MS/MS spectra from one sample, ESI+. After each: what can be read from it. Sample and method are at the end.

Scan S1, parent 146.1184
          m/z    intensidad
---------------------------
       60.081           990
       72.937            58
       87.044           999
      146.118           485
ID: The ion is C7H16NO2+. Retention 1.4 min.
Fragment ions: 60.081 C3H10N+; 87.044 C4H7O2+; 146.118 C7H16NO2+ (precursor)
Chance of each structure for C7H16NO2 [M]+: Deoxycarnitine, C[N+](C)(C)CCCC(=O)O (41%); Acetylcholine, CC(=O)OCC[N+](C)(C)C (32%); none of these (27%)

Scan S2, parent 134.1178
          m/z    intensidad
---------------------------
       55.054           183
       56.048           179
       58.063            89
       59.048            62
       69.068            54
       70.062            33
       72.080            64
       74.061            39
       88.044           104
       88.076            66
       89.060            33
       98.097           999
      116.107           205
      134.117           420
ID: Level 3: C6H15NO2 | [M+H]+ | Diisopropanolamine or isomer | CC(O)CNCC(C)O. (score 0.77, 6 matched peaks). Retention 1.5 min.
Fragment ions: 59.048 C3H7O+; 98.097 C6H12N+; 116.107 C6H14NO+; 134.117 C6H16NO2+ (precursor)

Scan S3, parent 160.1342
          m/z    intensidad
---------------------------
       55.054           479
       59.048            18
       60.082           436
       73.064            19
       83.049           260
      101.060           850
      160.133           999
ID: The ion is C8H18NO2+. Retention 1.6 min.
Fragment ions: 55.054 C4H7+; 60.082 C3H10N+; 83.049 C5H7O+; 101.060 C5H9O2+; 160.133 C8H18NO2+ (precursor)

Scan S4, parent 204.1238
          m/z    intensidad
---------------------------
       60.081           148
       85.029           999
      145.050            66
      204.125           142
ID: The ion is C9H18NO4+. Retention 1.8 min.
Fragment ions: 60.081 C3H10N+; 85.029 C4H5O2+; 145.050 C6H9O4+; 204.125 C9H18NO4+ (precursor)

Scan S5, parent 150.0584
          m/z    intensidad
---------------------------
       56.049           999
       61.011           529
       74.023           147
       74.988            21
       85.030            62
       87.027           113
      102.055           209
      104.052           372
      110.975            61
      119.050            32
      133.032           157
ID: C5H11NO2S, seen as [M+H]+. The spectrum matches Methionine, CSCCC(N)C(=O)O (MSI level 2). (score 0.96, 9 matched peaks). Retention 2.0 min.
Fragment ions: 56.049 C3H6N+; 61.011 C2H5S+; 74.023 C2H4NO2+; 87.027 C4H7S+; 102.055 C4H8NO2+; 104.052 C4H10NS+; 133.032 C5H9O2S+

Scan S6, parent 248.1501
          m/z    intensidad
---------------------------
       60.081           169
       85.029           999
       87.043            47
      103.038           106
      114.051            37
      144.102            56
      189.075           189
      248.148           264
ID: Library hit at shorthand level: CAR 4:0;O | C11H21NO5 | [M+H]+. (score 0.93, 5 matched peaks). Retention 2.4 min.
Fragment ions: 60.081 C3H10N+; 85.029 C4H5O2+; 103.038 C4H7O3+; 144.102 C7H14NO2+; 189.075 C8H13O5+; 248.148 C11H22NO5+ (precursor)

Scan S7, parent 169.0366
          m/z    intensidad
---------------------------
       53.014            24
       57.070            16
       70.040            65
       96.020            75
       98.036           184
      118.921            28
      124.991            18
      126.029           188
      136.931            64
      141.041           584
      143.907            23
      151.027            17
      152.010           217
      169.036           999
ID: [M+H]+ of Uric acid (C5H4N4O3); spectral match. O=c1[nH]c(=O)c2[nH]c(=O)[nH]c2[nH]1. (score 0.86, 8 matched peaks). Retention 2.4 min.
Fragment ions: 96.020 C3H2N3O+; 98.036 C3H4N3O+; 126.029 C4H4N3O2+; 141.041 C4H5N4O2+; 151.027 C5H3N4O2+; 169.036 C5H5N4O3+ (precursor)

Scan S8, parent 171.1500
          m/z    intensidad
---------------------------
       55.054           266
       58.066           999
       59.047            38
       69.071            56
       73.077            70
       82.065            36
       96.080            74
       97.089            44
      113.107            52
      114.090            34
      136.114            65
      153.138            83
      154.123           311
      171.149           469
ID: Ion C9H19N2O+, likely [M+H]+ of C9H18N2O; structure open. Retention 2.5 min.
Fragment ions: 55.054 C4H7+; 58.066 C3H8N+; 69.071 C5H9+; 73.077 C3H9N2+; 96.080 C6H10N+; 113.107 C6H13N2+; 136.114 C9H14N+; 153.138 C9H17N2+; 154.123 C9H16NO+; 171.149 C9H19N2O+ (precursor)
Chance of each structure for C9H18N2O [M+H]+: CC1(C)CC(=NO)CC(C)(C)N1 (38%); none of these (62%)

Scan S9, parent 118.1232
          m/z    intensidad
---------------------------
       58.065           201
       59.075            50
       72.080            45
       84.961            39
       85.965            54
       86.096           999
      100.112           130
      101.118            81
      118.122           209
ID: The ion is C6H16NO+. Retention 2.5 min.
Fragment ions: 58.065 C3H8N+; 86.096 C5H12N+; 100.112 C6H14N+; 118.122 C6H16NO+ (precursor)
Chance of each structure for C6H15NO [M+H]+: N,N-diethylethanamine oxide, CC[N+]([O-])(CC)CC (11%); none of these (89%)

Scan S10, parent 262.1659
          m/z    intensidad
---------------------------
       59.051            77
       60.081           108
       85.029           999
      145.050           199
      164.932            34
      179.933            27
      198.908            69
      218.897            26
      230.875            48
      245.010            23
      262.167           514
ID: CAR 5:0;O, C12H23NO5, [M+H]+; acylcarnitine by its class-specific fragments. Retention 3.4 min.
Fragment ions: 60.081 C3H10N+; 85.029 C4H5O2+; 145.050 C6H9O4+; 262.167 C12H24NO5+ (precursor)

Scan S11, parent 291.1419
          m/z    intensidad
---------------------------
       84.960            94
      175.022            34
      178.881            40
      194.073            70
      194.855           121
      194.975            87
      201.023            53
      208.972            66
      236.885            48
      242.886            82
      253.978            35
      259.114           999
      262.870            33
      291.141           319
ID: Unknown. Retention 5.0 min.

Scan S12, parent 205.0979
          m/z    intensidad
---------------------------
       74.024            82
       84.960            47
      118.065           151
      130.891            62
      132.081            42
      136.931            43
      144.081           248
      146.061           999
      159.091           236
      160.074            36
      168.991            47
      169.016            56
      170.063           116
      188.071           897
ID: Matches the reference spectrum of Tryptophan. Formula C11H12N2O2, ion [M+H]+, structure NC(Cc1c[nH]c2ccccc12)C(=O)O. The isomer O=C(O)CNCc1c[nH]c2ccccc12 fits about as well. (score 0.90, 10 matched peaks). Retention 5.5 min.
Fragment ions: 74.024 C2H4NO2+; 118.065 C8H8N+; 132.081 C9H10N+; 144.081 C10H10N+; 146.061 C9H8NO+; 159.091 C10H11N2+; 188.071 C11H10NO2+

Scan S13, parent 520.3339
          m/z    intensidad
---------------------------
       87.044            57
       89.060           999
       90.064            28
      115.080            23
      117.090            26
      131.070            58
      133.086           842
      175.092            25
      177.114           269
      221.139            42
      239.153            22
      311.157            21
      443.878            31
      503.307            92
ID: [M+NH4]+ of undecaethylene glycol (C22H46O12); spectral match. OCCOCCOCCOCCOCCOCCOCCOCCOCCOCCOCCO Stereochemistry is not determined. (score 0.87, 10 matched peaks). Retention 8.7 min.
Fragment ions: 87.044 C4H7O2+; 89.060 C4H9O2+; 131.070 C6H11O3+; 133.086 C6H13O3+; 177.114 C8H17O4+; 221.139 C10H21O5+; 503.307 C22H47O12+

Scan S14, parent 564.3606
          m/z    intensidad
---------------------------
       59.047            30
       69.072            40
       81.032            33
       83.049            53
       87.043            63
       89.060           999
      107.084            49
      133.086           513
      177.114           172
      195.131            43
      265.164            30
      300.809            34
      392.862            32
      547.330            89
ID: Formula C24H50O13, ion [M+NH4]+. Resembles dodecaethylene glycol (OCCOCCOCCOCCOCCOCCOCCOCCOCCOCCOCCOCCO) but not peak for peak; possibly an isomer. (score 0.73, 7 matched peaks). Retention 9.1 min.
Fragment ions: 87.043 C4H7O2+; 89.060 C4H9O2+; 133.086 C6H13O3+; 177.114 C8H17O4+; 265.164 C12H25O6+

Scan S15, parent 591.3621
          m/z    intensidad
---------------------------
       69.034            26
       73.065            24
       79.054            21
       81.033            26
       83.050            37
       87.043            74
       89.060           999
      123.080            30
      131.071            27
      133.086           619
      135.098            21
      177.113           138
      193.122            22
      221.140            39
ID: [M+H]+ of C26H54O14. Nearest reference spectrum HO-PEG13-OH, OCCOCCOCCOCCOCCOCCOCCOCCOCCOCCOCCOCCOCCO; the fit is partial, so an isomer is as likely. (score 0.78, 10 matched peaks). Retention 9.3 min.
Fragment ions: 87.043 C4H7O2+; 89.060 C4H9O2+; 131.071 C6H11O3+; 133.086 C6H13O3+; 177.113 C8H17O4+; 221.140 C10H21O5+

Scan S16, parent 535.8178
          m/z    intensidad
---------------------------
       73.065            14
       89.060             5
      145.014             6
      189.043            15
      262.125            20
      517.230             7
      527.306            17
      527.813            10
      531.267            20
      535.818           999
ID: Unassigned. Retention 11.2 min.

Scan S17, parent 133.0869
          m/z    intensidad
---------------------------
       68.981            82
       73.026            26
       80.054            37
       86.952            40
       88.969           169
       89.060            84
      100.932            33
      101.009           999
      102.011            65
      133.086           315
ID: No confident match or formula. Retention 14.7 min.

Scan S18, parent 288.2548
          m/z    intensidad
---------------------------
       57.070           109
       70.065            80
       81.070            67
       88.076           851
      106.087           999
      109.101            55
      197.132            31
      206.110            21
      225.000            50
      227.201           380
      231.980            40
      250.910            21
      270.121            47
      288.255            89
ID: [M+H]+, C16H33NO3, CCCCCCCCCCCC(=O)N(CCO)CCO, Lauryl diethanolamide [level 2] Branching and double-bond position are not determined by this spectrum. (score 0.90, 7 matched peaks). Retention 15.6 min.
Fragment ions: 57.070 C4H9+; 70.065 C4H8N+; 81.070 C6H9+; 88.076 C4H10NO+; 106.087 C4H12NO2+; 109.101 C8H13+; 227.201 C14H27O2+; 288.255 C16H34NO3+ (precursor)

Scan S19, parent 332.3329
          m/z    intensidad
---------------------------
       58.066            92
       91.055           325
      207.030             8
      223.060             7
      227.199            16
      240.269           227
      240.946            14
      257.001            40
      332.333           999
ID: [M]+ of C23H42N: Benzyl-dimethyl-tetradecylammonium, CCCCCCCCCCCCCC[N+](C)(C)Cc1ccccc1, or an isomer much like it. Retention 15.7 min.
Fragment ions: 58.066 C3H8N+; 91.055 C7H7+; 240.269 C16H34N+; 332.333 C23H42N+ (precursor)
Chance of each structure for C23H42N [M]+: Benzyl-dimethyl-tetradecylammonium, CCCCCCCCCCCCCC[N+](C)(C)Cc1ccccc1 (95%); none of these (5%)

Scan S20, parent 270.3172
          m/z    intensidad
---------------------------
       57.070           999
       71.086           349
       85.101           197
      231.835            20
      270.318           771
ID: The ion is C18H40N+. Retention 16.5 min.
Fragment ions: 57.070 C4H9+; 71.086 C5H11+; 85.101 C6H13+; 270.318 C18H40N+ (precursor)

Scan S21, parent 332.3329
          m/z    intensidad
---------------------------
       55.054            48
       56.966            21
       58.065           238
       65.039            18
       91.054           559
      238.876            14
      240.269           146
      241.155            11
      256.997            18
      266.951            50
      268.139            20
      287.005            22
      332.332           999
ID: [M]+ of C23H42N: Benzyl-dimethyl-tetradecylammonium, CCCCCCCCCCCCCC[N+](C)(C)Cc1ccccc1, or an isomer much like it. Retention 16.7 min.
Fragment ions: 55.054 C4H7+; 58.065 C3H8N+; 91.054 C7H7+; 240.269 C16H34N+; 332.332 C23H42N+ (precursor)
Chance of each structure for C23H42N [M]+: Benzyl-dimethyl-tetradecylammonium, CCCCCCCCCCCCCC[N+](C)(C)Cc1ccccc1 (93%); none of these (7%)

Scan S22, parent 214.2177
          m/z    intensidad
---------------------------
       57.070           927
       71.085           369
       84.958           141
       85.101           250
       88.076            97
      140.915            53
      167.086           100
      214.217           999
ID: Ion C13H28NO+, likely [M+H]+ of C13H27NO; structure open. Retention 16.8 min.
Fragment ions: 57.070 C4H9+; 71.085 C5H11+; 85.101 C6H13+; 88.076 C4H10NO+; 214.217 C13H28NO+ (precursor)

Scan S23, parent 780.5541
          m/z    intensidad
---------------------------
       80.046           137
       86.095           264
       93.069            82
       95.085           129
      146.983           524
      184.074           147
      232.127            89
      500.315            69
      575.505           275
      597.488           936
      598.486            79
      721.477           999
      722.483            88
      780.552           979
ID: Ion C42H80NNaO8P+, likely [M+Na]+ of C42H80NO8P; structure open. Retention 17.1 min.
Fragment ions: 80.046 C3H7NNa+; 93.069 C7H9+; 95.085 C7H11+; 721.477 C39H71NaO8P+; 780.552 C42H80NNaO8P+ (precursor)

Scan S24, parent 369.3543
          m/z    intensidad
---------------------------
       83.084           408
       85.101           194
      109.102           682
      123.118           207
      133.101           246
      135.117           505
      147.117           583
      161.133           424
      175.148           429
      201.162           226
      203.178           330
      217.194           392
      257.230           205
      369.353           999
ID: Ion formula probably C27H45+. Likely class: Steroids and steroid derivatives. Retention 17.1 min.
Fragment ions: 85.101 C6H13+; 109.102 C8H13+; 123.118 C9H15+; 133.101 C10H13+; 135.117 C10H15+; 147.117 C11H15+; 161.133 C12H17+; 175.148 C13H19+; 203.178 C15H23+; 369.353 C27H45+ (precursor)

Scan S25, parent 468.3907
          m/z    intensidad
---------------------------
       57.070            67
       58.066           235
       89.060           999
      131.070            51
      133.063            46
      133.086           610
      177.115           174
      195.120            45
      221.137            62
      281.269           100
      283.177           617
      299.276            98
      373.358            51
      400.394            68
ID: The ion is C24H54NO7+. Retention 17.3 min.
Fragment ions: 57.070 C4H9+; 131.070 C6H11O3+; 283.177 C12H27O7+

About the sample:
Source: Mus musculus
Acquired on: 6545 Q-TOF LC/MS
Preparation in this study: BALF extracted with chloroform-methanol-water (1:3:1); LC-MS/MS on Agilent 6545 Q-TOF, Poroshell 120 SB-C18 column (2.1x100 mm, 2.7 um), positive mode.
Study design: Bronchoalveolar lavage fluid from mice with or without induced acute respiratory distress syndrome (ARDS) was profiled by untargeted metabolomics. ARDS mice were treated with engineered extracellular vesicles carrying IL10 or IL4, compared with LPS-only and sham groups and healthy controls.
Sample metadata: health: ARDS model; latitude and longitude as deposited: 40.00 N, 83.02 W; material: bronchoalveolar lavage fluid; treatment: LPS ARDS plus IL10 engineered EVs; extract: chloroform-methanol-water (1:3:1)
Project: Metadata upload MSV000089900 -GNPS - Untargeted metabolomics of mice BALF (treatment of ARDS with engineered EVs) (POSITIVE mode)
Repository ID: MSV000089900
